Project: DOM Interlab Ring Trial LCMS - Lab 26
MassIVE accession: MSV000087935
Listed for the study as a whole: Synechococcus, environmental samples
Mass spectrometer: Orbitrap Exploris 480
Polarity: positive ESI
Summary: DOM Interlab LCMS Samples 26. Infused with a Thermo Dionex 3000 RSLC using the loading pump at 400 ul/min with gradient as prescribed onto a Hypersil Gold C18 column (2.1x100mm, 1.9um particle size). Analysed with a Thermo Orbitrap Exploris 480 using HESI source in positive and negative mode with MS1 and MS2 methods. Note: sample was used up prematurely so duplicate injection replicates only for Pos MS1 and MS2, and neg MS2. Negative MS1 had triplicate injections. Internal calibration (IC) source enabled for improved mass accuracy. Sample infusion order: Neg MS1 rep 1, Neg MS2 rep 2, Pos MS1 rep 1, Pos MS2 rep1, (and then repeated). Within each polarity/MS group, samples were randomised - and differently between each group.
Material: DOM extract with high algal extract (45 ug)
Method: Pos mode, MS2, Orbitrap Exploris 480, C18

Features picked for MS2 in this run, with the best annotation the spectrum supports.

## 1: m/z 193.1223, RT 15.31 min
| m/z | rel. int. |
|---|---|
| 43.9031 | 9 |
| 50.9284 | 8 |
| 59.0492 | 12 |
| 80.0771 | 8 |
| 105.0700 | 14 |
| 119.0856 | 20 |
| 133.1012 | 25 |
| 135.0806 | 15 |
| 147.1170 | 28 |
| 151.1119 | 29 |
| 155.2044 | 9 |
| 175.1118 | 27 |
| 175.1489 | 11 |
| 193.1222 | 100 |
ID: The ion is C12H17O2+.
Peak formulas, by exact mass: 59.0492: C3H7O+ | 105.0700: C8H9+ (loss of C4H8O2) | 119.0856: C9H11+ (loss of C3H6O2) | 133.1012: C10H13+ (loss of C2H4O2) | 135.0806: C9H11O+ (loss of C3H6O) | 147.1170: C11H15+ (loss of CH2O2) | 151.1119: C10H15O+ (loss of C2H2O) | 175.1118: C12H15O+ (loss of H2O) | 193.1222: C12H17O2+ (precursor)

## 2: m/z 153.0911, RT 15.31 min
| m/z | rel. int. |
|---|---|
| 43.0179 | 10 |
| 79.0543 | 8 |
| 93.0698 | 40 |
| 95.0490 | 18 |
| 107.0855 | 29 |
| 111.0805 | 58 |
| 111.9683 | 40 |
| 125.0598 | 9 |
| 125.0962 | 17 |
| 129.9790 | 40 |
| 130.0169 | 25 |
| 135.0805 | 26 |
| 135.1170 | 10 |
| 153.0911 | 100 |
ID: The ion is C9H13O2+.
Peak formulas, by exact mass: 43.0179: C2H3O+ | 79.0543: C6H7+ (loss of C3H6O2) | 93.0698: C7H9+ (loss of C2H4O2) | 95.0490: C6H7O+ (loss of C3H6O) | 107.0855: C8H11+ (loss of CH2O2) | 111.0805: C7H11O+ (loss of C2H2O) | 125.0598: C7H9O2+ (loss of C2H4) | 125.0962: C8H13O+ (loss of CO) | 135.0805: C9H11O+ (loss of H2O) | 153.0911: C9H13O2+ (precursor)

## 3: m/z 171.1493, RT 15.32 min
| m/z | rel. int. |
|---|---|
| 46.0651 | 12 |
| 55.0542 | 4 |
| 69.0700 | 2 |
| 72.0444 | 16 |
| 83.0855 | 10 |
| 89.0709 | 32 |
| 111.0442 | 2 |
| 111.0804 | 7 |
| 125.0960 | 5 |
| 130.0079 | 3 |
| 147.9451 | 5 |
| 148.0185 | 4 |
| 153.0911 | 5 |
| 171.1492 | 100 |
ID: Likely formula C9H18N2O ([M+H]+, ion C9H19N2O+).
Structure candidates for C9H18N2O [M+H]+, most likely first: 3-Cyclohexyl-1,1-dimethylurea, CN(C)C(=O)NC1CCCCC1: 45% | other: 55%
Peak formulas, by exact mass: 46.0651: C2H8N+ | 55.0542: C4H7+ | 69.0700: C5H9+ | 72.0444: C3H6NO+ (loss of C6H13N) | 83.0855: C6H11+ (loss of C3H8N2O) | 89.0709: C3H9N2O+ (loss of C6H10) | 111.0804: C7H11O+ (loss of C2H8N2) | 125.0960: C8H13O+ (loss of CH6N2) | 171.1492: C9H19N2O+ (precursor)

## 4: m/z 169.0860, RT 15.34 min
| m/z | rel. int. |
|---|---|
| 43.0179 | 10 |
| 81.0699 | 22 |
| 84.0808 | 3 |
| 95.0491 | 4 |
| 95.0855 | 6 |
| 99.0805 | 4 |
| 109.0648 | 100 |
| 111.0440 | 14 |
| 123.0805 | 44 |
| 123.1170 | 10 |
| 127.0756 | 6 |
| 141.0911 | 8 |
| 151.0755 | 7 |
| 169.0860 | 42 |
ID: The ion is C9H13O3+.
Peak formulas, by exact mass: 43.0179: C2H3O+ | 81.0699: C6H9+ (loss of C3H4O3) | 95.0491: C6H7O+ (loss of C3H6O2) | 95.0855: C7H11+ (loss of C2H2O3) | 109.0648: C7H9O+ (loss of C2H4O2) | 111.0440: C6H7O2+ (loss of C3H6O) | 127.0756: C7H11O2+ (loss of C2H2O) | 141.0911: C8H13O2+ (loss of CO) | 151.0755: C9H11O2+ (loss of H2O) | 169.0860: C9H13O3+ (precursor)

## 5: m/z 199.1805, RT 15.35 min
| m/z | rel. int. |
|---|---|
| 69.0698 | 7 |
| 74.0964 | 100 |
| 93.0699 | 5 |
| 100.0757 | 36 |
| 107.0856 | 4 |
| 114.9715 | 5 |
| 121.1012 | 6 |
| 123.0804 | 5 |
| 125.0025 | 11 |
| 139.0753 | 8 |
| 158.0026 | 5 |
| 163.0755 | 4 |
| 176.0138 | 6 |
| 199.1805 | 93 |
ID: Likely formula C11H22N2O ([M+H]+, ion C11H23N2O+). Likely class: Organic carbonic acids and derivatives.
Structure candidates for C11H22N2O [M+H]+, most likely first: 3-cyclohexyl-1,1-diethylurea, CCN(CC)C(=O)NC1CCCCC1: 31% | other: 69%
Peak formulas, by exact mass: 69.0698: C5H9+ | 74.0964: C4H12N+ | 93.0699: C7H9+ | 100.0757: C5H10NO+ (loss of C6H13N) | 107.0856: C8H11+ (loss of C3H12N2O) | 199.1805: C11H23N2O+ (precursor)

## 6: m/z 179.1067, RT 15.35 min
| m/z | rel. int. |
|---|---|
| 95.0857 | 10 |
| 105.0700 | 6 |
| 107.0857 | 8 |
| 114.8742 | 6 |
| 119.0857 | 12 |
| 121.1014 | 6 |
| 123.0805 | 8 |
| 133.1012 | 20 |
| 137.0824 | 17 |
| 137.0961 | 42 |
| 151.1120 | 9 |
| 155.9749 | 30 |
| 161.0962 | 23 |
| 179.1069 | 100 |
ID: The ion is C11H15O2+.
Peak formulas, by exact mass: 95.0857: C7H11+ (loss of C4H4O2) | 105.0700: C8H9+ (loss of C3H6O2) | 107.0857: C8H11+ (loss of C3H4O2) | 119.0857: C9H11+ (loss of C2H4O2) | 133.1012: C10H13+ (loss of CH2O2) | 137.0961: C9H13O+ (loss of C2H2O) | 151.1120: C10H15O+ (loss of CO) | 161.0962: C11H13O+ (loss of H2O) | 179.1069: C11H15O2+ (precursor)

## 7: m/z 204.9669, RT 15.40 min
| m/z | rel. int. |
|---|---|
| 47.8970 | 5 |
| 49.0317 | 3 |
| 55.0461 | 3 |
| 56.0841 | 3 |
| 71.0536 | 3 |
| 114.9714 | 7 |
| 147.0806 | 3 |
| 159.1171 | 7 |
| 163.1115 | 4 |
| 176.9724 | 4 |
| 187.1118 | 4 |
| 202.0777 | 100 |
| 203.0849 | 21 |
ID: Unassigned.

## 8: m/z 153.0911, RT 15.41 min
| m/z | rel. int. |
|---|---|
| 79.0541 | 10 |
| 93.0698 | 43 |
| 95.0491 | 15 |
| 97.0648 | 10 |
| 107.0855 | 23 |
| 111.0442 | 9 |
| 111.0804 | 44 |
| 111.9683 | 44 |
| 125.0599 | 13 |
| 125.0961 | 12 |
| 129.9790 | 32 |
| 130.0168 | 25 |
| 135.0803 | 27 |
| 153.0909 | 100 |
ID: The ion is C9H13O2+.
Peak formulas, by exact mass: 79.0541: C6H7+ (loss of C3H6O2) | 93.0698: C7H9+ (loss of C2H4O2) | 95.0491: C6H7O+ (loss of C3H6O) | 97.0648: C6H9O+ (loss of C3H4O) | 107.0855: C8H11+ (loss of CH2O2) | 111.0442: C6H7O2+ (loss of C3H6) | 111.0804: C7H11O+ (loss of C2H2O) | 125.0599: C7H9O2+ (loss of C2H4) | 125.0961: C8H13O+ (loss of CO) | 135.0803: C9H11O+ (loss of H2O) | 153.0909: C9H13O2+ (precursor)

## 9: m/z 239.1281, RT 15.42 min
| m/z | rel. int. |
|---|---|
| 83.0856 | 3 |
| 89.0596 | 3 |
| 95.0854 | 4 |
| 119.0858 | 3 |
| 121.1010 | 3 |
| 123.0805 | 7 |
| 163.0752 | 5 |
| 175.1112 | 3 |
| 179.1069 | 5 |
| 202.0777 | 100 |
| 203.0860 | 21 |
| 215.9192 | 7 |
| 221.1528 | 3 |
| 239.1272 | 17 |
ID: No annotation.

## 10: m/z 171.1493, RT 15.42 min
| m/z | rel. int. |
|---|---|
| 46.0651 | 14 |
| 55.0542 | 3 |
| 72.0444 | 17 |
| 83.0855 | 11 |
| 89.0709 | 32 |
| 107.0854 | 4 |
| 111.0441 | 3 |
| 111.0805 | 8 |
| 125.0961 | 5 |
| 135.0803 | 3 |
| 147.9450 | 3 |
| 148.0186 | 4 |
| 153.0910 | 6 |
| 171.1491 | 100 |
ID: Likely formula C9H18N2O ([M+H]+, ion C9H19N2O+).
Structure candidates for C9H18N2O [M+H]+, most likely first: 3-Cyclohexyl-1,1-dimethylurea, CN(C)C(=O)NC1CCCCC1: 44% | other: 56%
Peak formulas, by exact mass: 46.0651: C2H8N+ | 55.0542: C4H7+ | 72.0444: C3H6NO+ (loss of C6H13N) | 83.0855: C6H11+ (loss of C3H8N2O) | 89.0709: C3H9N2O+ (loss of C6H10) | 107.0854: C8H11+ (loss of CH8N2O) | 111.0805: C7H11O+ (loss of C2H8N2) | 125.0961: C8H13O+ (loss of CH6N2) | 171.1491: C9H19N2O+ (precursor)

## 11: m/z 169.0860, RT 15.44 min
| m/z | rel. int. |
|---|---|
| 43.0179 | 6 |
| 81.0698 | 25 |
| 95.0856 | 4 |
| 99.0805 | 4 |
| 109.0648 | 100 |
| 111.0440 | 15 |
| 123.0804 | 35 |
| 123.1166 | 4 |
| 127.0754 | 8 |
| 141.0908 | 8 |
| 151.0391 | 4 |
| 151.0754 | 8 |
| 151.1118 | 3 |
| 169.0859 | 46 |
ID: The ion is C9H13O3+.
Peak formulas, by exact mass: 43.0179: C2H3O+ | 81.0698: C6H9+ (loss of C3H4O3) | 109.0648: C7H9O+ (loss of C2H4O2) | 111.0440: C6H7O2+ (loss of C3H6O) | 127.0754: C7H11O2+ (loss of C2H2O) | 141.0908: C8H13O2+ (loss of CO) | 151.0754: C9H11O2+ (loss of H2O) | 169.0859: C9H13O3+ (precursor)

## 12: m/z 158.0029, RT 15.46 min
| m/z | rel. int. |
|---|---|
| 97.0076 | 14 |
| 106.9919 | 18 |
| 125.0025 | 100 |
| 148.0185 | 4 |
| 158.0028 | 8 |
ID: No annotation.

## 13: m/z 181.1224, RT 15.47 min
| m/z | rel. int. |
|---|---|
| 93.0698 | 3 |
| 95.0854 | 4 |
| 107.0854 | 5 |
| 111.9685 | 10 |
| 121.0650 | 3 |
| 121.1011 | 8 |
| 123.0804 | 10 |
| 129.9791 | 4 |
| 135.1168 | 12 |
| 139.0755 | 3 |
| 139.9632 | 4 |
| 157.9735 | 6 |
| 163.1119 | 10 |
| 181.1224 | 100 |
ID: The ion is C11H17O2+.
Structure candidates for C11H16O2 [M+H]+, most likely first: Dihydroactinidiolide, CC1(C)CCCC2(C)OC(=O)C=C12: 34% | other: 66%
Peak formulas, by exact mass: 93.0698: C7H9+ (loss of C4H8O2) | 95.0854: C7H11+ (loss of C4H6O2) | 107.0854: C8H11+ (loss of C3H6O2) | 121.0650: C8H9O+ (loss of C3H8O) | 135.1168: C10H15+ (loss of CH2O2) | 139.0755: C8H11O2+ (loss of C3H6) | 163.1119: C11H15O+ (loss of H2O) | 181.1224: C11H17O2+ (precursor)

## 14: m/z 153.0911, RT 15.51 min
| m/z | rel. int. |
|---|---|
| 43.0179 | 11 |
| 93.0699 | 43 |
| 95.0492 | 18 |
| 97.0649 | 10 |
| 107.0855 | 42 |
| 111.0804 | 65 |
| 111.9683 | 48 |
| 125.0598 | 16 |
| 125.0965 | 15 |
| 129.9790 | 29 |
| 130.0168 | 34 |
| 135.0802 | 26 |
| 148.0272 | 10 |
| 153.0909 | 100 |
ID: The ion is C9H13O2+.
Peak formulas, by exact mass: 43.0179: C2H3O+ | 93.0699: C7H9+ (loss of C2H4O2) | 95.0492: C6H7O+ (loss of C3H6O) | 97.0649: C6H9O+ (loss of C3H4O) | 107.0855: C8H11+ (loss of CH2O2) | 111.0804: C7H11O+ (loss of C2H2O) | 125.0598: C7H9O2+ (loss of C2H4) | 125.0965: C8H13O+ (loss of CO) | 135.0802: C9H11O+ (loss of H2O) | 153.0909: C9H13O2+ (precursor)

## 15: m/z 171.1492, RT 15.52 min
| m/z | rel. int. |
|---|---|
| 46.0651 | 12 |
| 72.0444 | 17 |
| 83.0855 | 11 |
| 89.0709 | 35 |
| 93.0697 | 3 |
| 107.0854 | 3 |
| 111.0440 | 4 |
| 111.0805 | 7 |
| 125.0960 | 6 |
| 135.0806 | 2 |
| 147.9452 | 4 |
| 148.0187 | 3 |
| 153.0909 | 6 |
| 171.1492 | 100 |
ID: Likely formula C9H18N2O ([M+H]+, ion C9H19N2O+).
Structure candidates for C9H18N2O [M+H]+, most likely first: 3-Cyclohexyl-1,1-dimethylurea, CN(C)C(=O)NC1CCCCC1: 45% | other: 55%
Peak formulas, by exact mass: 46.0651: C2H8N+ | 72.0444: C3H6NO+ (loss of C6H13N) | 83.0855: C6H11+ (loss of C3H8N2O) | 89.0709: C3H9N2O+ (loss of C6H10) | 93.0697: C7H9+ (loss of C2H10N2O) | 107.0854: C8H11+ (loss of CH8N2O) | 111.0805: C7H11O+ (loss of C2H8N2) | 125.0960: C8H13O+ (loss of CH6N2) | 171.1492: C9H19N2O+ (precursor)

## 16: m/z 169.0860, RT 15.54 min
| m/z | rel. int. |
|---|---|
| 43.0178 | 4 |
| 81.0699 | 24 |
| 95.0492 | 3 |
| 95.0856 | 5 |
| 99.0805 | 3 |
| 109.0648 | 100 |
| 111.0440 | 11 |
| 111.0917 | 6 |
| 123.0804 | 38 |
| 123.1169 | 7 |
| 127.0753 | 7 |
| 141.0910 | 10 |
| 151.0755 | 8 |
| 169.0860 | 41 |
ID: The ion is C9H13O3+.
Peak formulas, by exact mass: 43.0178: C2H3O+ | 81.0699: C6H9+ (loss of C3H4O3) | 95.0856: C7H11+ (loss of C2H2O3) | 109.0648: C7H9O+ (loss of C2H4O2) | 111.0440: C6H7O2+ (loss of C3H6O) | 127.0753: C7H11O2+ (loss of C2H2O) | 141.0910: C8H13O2+ (loss of CO) | 151.0755: C9H11O2+ (loss of H2O) | 169.0860: C9H13O3+ (precursor)

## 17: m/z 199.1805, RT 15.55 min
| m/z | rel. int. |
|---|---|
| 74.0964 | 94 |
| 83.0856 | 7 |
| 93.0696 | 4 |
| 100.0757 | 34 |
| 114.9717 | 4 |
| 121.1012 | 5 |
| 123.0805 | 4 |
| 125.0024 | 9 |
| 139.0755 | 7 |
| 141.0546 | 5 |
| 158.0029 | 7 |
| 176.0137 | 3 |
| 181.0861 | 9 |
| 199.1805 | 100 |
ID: Likely formula C11H22N2O ([M+H]+, ion C11H23N2O+). Likely class: Organic carbonic acids and derivatives.
Structure candidates for C11H22N2O [M+H]+, most likely first: 3-cyclohexyl-1,1-diethylurea, CCN(CC)C(=O)NC1CCCCC1: 24% | 3-(cyclopentylmethyl)-1,1-diethylurea, CCN(CC)C(=O)NCC1CCCC1: 6% | other: 70%
Peak formulas, by exact mass: 74.0964: C4H12N+ | 83.0856: C6H11+ | 93.0696: C7H9+ | 100.0757: C5H10NO+ (loss of C6H13N) | 199.1805: C11H23N2O+ (precursor)

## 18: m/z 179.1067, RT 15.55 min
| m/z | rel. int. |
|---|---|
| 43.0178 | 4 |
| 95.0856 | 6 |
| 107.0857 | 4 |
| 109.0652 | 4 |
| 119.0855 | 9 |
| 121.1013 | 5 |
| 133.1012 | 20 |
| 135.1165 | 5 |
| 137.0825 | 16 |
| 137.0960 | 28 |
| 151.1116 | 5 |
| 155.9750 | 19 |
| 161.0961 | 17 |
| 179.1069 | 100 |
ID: The ion is C11H15O2+.
Peak formulas, by exact mass: 43.0178: C2H3O+ | 95.0856: C7H11+ (loss of C4H4O2) | 107.0857: C8H11+ (loss of C3H4O2) | 109.0652: C7H9O+ (loss of C4H6O) | 119.0855: C9H11+ (loss of C2H4O2) | 133.1012: C10H13+ (loss of CH2O2) | 135.1165: C10H15+ (loss of CO2) | 137.0960: C9H13O+ (loss of C2H2O) | 151.1116: C10H15O+ (loss of CO) | 161.0961: C11H13O+ (loss of H2O) | 179.1069: C11H15O2+ (precursor)

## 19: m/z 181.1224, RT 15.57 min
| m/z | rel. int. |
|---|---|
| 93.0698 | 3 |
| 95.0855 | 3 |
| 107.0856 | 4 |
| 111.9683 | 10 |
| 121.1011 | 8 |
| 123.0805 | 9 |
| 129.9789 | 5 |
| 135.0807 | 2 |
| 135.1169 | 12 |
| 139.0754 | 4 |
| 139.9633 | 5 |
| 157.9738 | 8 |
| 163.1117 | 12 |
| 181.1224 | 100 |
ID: The ion is C11H17O2+.
Structure candidates for C11H16O2 [M+H]+, most likely first: Dihydroactinidiolide, CC1(C)CCCC2(C)OC(=O)C=C12: 24% | 4-[(Z)-hex-1-enyl]-2-methyl-2H-furan-5-one, CCCCC=CC1=CC(C)OC1=O: 11% | 5-(but-3-en-1-yl)-3-propylfuran-2(5H)-one, C=CCCC1C=C(CCC)C(=O)O1: 7% | 7E,10-undecadien-4-olide, C=CCC=CCCC1CCC(=O)O1: 6% | other: 52%
Peak formulas, by exact mass: 93.0698: C7H9+ (loss of C4H8O2) | 95.0855: C7H11+ (loss of C4H6O2) | 107.0856: C8H11+ (loss of C3H6O2) | 135.0807: C9H11O+ (loss of C2H6O) | 135.1169: C10H15+ (loss of CH2O2) | 139.0754: C8H11O2+ (loss of C3H6) | 163.1117: C11H15O+ (loss of H2O) | 181.1224: C11H17O2+ (precursor)

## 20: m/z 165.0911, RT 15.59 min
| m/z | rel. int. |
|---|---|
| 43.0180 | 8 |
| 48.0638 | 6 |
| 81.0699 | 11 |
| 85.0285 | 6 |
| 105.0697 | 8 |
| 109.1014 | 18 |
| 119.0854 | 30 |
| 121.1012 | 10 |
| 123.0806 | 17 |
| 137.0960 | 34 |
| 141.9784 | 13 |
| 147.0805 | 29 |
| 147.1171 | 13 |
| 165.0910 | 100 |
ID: The ion is C10H13O2+. Likely class: Organooxygen compounds.
Peak formulas, by exact mass: 43.0180: C2H3O+ | 81.0699: C6H9+ (loss of C4H4O2) | 85.0285: C4H5O2+ (loss of C6H8) | 105.0697: C8H9+ (loss of C2H4O2) | 109.1014: C8H13+ (loss of C2O2) | 119.0854: C9H11+ (loss of CH2O2) | 137.0960: C9H13O+ (loss of CO) | 147.0805: C10H11O+ (loss of H2O) | 165.0910: C10H13O2+ (precursor)

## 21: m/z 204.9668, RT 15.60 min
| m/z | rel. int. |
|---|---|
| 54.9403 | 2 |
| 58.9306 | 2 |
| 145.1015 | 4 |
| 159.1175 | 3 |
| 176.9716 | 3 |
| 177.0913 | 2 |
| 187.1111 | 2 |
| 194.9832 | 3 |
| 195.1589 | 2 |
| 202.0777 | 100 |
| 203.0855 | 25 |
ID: No confident match or formula.

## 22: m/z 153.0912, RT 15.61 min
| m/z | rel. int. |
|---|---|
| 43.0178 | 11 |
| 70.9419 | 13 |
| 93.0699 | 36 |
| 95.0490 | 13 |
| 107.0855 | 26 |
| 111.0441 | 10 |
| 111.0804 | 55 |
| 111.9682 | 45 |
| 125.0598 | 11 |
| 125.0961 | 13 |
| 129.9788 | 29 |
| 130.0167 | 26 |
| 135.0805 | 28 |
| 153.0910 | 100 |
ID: The ion is C9H13O2+.
Peak formulas, by exact mass: 43.0178: C2H3O+ | 93.0699: C7H9+ (loss of C2H4O2) | 95.0490: C6H7O+ (loss of C3H6O) | 107.0855: C8H11+ (loss of CH2O2) | 111.0441: C6H7O2+ (loss of C3H6) | 111.0804: C7H11O+ (loss of C2H2O) | 125.0598: C7H9O2+ (loss of C2H4) | 125.0961: C8H13O+ (loss of CO) | 135.0805: C9H11O+ (loss of H2O) | 153.0910: C9H13O2+ (precursor)

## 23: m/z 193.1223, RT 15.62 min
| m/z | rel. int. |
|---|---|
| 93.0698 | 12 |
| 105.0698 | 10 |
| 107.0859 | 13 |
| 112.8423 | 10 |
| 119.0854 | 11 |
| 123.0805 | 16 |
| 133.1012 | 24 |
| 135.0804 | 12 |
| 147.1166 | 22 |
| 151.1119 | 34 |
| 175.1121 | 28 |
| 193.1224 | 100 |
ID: The ion is C12H17O2+.
Peak formulas, by exact mass: 93.0698: C7H9+ | 105.0698: C8H9+ (loss of C4H8O2) | 107.0859: C8H11+ (loss of C4H6O2) | 119.0854: C9H11+ (loss of C3H6O2) | 133.1012: C10H13+ (loss of C2H4O2) | 135.0804: C9H11O+ (loss of C3H6O) | 147.1166: C11H15+ (loss of CH2O2) | 151.1119: C10H15O+ (loss of C2H2O) | 175.1121: C12H15O+ (loss of H2O) | 193.1224: C12H17O2+ (precursor)

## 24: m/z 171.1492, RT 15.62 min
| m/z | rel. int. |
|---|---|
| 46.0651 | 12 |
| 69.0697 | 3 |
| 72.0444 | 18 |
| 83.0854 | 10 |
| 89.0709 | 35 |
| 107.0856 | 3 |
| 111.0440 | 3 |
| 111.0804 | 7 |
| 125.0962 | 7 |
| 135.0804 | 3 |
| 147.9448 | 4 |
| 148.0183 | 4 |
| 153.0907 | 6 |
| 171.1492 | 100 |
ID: Likely formula C9H18N2O ([M+H]+, ion C9H19N2O+).
Structure candidates for C9H18N2O [M+H]+, most likely first: 3-Cyclohexyl-1,1-dimethylurea, CN(C)C(=O)NC1CCCCC1: 45% | other: 55%
Peak formulas, by exact mass: 46.0651: C2H8N+ | 69.0697: C5H9+ | 72.0444: C3H6NO+ (loss of C6H13N) | 83.0854: C6H11+ (loss of C3H8N2O) | 89.0709: C3H9N2O+ (loss of C6H10) | 107.0856: C8H11+ (loss of CH8N2O) | 111.0804: C7H11O+ (loss of C2H8N2) | 125.0962: C8H13O+ (loss of CH6N2) | 171.1492: C9H19N2O+ (precursor)

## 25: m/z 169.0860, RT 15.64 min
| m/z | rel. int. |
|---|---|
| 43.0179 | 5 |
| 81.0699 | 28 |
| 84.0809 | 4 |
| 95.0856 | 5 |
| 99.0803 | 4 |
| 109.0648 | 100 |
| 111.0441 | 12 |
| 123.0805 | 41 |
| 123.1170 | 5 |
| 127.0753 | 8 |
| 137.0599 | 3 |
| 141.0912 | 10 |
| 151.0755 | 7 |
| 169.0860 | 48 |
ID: Likely formula C9H12O3 ([M+H]+, ion C9H13O3+).
Structure candidates for C9H12O3 [M+H]+, most likely first: 3-methyl-2-(3-oxobutyl)-2H-furan-5-one, CC(=O)CCC1OC(=O)C=C1C: 14% | 3,5-dimethyl-5-(2-oxopropyl)furan-2-one, CC(=O)CC1(C)C=C(C)C(=O)O1: 14% | CC(=O)CCC1=C(C)COC1=O (in silico): 5% | other: 67%
Peak formulas, by exact mass: 43.0179: C2H3O+ | 81.0699: C6H9+ (loss of C3H4O3) | 95.0856: C7H11+ (loss of C2H2O3) | 99.0803: C6H11O+ (loss of C3H2O2) | 109.0648: C7H9O+ (loss of C2H4O2) | 111.0441: C6H7O2+ (loss of C3H6O) | 127.0753: C7H11O2+ (loss of C2H2O) | 141.0912: C8H13O2+ (loss of CO) | 151.0755: C9H11O2+ (loss of H2O) | 169.0860: C9H13O3+ (precursor)

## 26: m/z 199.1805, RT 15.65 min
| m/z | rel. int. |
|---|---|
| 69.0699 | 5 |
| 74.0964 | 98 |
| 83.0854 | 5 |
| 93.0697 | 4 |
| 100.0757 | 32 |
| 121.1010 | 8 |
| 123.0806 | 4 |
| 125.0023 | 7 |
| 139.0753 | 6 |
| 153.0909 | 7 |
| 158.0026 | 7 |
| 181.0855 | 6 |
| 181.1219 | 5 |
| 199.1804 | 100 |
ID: Likely formula C11H22N2O ([M+H]+, ion C11H23N2O+). Likely class: Organic carbonic acids and derivatives.
Structure candidates for C11H22N2O [M+H]+, most likely first: 3-cyclohexyl-1,1-diethylurea, CCN(CC)C(=O)NC1CCCCC1: 24% | 3-(cyclopentylmethyl)-1,1-diethylurea, CCN(CC)C(=O)NCC1CCCC1: 6% | other: 70%
Peak formulas, by exact mass: 69.0699: C5H9+ | 74.0964: C4H12N+ | 83.0854: C6H11+ | 93.0697: C7H9+ | 100.0757: C5H10NO+ (loss of C6H13N) | 199.1804: C11H23N2O+ (precursor)

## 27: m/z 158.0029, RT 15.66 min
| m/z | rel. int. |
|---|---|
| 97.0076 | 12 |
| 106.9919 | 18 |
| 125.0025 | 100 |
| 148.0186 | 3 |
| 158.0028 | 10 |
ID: Unassigned.

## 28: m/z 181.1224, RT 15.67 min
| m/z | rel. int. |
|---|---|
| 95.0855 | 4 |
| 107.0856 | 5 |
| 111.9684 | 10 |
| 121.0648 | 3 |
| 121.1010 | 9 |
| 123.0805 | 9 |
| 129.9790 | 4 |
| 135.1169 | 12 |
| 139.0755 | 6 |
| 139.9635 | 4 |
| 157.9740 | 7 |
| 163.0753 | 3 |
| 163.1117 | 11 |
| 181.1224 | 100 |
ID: The ion is C11H17O2+.
Structure candidates for C11H16O2 [M+H]+, most likely first: Dihydroactinidiolide, CC1(C)CCCC2(C)OC(=O)C=C12: 34% | other: 66%
Peak formulas, by exact mass: 95.0855: C7H11+ (loss of C4H6O2) | 107.0856: C8H11+ (loss of C3H6O2) | 121.0648: C8H9O+ (loss of C3H8O) | 135.1169: C10H15+ (loss of CH2O2) | 139.0755: C8H11O2+ (loss of C3H6) | 163.1117: C11H15O+ (loss of H2O) | 181.1224: C11H17O2+ (precursor)

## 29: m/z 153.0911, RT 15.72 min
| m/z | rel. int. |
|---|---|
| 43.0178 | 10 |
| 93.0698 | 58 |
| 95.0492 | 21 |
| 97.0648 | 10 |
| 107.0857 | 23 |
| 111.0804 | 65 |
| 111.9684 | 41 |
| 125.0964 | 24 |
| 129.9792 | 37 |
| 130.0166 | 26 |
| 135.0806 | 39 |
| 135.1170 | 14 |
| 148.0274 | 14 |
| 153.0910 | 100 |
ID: The ion is C9H13O2+.
Peak formulas, by exact mass: 43.0178: C2H3O+ | 93.0698: C7H9+ (loss of C2H4O2) | 95.0492: C6H7O+ (loss of C3H6O) | 97.0648: C6H9O+ (loss of C3H4O) | 107.0857: C8H11+ (loss of CH2O2) | 111.0804: C7H11O+ (loss of C2H2O) | 125.0964: C8H13O+ (loss of CO) | 135.0806: C9H11O+ (loss of H2O) | 153.0910: C9H13O2+ (precursor)

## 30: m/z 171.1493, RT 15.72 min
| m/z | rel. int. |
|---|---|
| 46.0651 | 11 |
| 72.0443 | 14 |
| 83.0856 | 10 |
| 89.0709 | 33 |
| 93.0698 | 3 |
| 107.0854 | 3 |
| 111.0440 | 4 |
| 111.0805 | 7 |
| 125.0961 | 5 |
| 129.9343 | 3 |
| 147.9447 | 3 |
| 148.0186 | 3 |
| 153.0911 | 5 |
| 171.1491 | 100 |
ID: Likely formula C9H18N2O ([M+H]+, ion C9H19N2O+).
Structure candidates for C9H18N2O [M+H]+, most likely first: 3-Cyclohexyl-1,1-dimethylurea, CN(C)C(=O)NC1CCCCC1: 44% | other: 56%
Peak formulas, by exact mass: 46.0651: C2H8N+ | 72.0443: C3H6NO+ (loss of C6H13N) | 83.0856: C6H11+ (loss of C3H8N2O) | 89.0709: C3H9N2O+ (loss of C6H10) | 93.0698: C7H9+ (loss of C2H10N2O) | 107.0854: C8H11+ (loss of CH8N2O) | 111.0805: C7H11O+ (loss of C2H8N2) | 125.0961: C8H13O+ (loss of CH6N2) | 171.1491: C9H19N2O+ (precursor)

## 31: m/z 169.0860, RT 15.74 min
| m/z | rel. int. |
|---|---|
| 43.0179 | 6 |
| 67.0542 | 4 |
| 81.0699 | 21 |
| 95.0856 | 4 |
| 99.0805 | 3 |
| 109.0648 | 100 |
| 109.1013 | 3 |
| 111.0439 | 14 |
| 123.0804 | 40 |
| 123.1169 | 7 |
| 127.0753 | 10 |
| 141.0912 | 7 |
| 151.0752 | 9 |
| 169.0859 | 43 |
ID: The ion is C9H13O3+.
Peak formulas, by exact mass: 43.0179: C2H3O+ | 81.0699: C6H9+ (loss of C3H4O3) | 109.0648: C7H9O+ (loss of C2H4O2) | 111.0439: C6H7O2+ (loss of C3H6O) | 127.0753: C7H11O2+ (loss of C2H2O) | 141.0912: C8H13O2+ (loss of CO) | 151.0752: C9H11O2+ (loss of H2O) | 169.0859: C9H13O3+ (precursor)

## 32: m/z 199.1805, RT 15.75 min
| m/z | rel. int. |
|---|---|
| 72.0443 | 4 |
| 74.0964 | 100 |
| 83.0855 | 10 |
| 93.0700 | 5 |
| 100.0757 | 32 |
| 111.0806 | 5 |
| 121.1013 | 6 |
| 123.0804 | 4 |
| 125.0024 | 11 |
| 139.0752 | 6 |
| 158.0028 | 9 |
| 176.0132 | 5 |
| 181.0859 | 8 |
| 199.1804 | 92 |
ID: Likely formula C11H22N2O ([M+H]+, ion C11H23N2O+). Likely class: Organic carbonic acids and derivatives.
Structure candidates for C11H22N2O [M+H]+, most likely first: 3-cyclohexyl-1,1-diethylurea, CCN(CC)C(=O)NC1CCCCC1: 25% | 3-(cyclopentylmethyl)-1,1-diethylurea, CCN(CC)C(=O)NCC1CCCC1: 6% | other: 69%
Peak formulas, by exact mass: 72.0443: C3H6NO+ | 74.0964: C4H12N+ | 83.0855: C6H11+ | 93.0700: C7H9+ | 100.0757: C5H10NO+ (loss of C6H13N) | 111.0806: C7H11O+ (loss of C4H12N2) | 199.1804: C11H23N2O+ (precursor)

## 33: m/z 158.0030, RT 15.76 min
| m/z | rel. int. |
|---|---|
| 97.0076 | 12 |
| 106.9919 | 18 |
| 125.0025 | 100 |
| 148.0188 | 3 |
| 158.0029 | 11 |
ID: No confident match or formula.
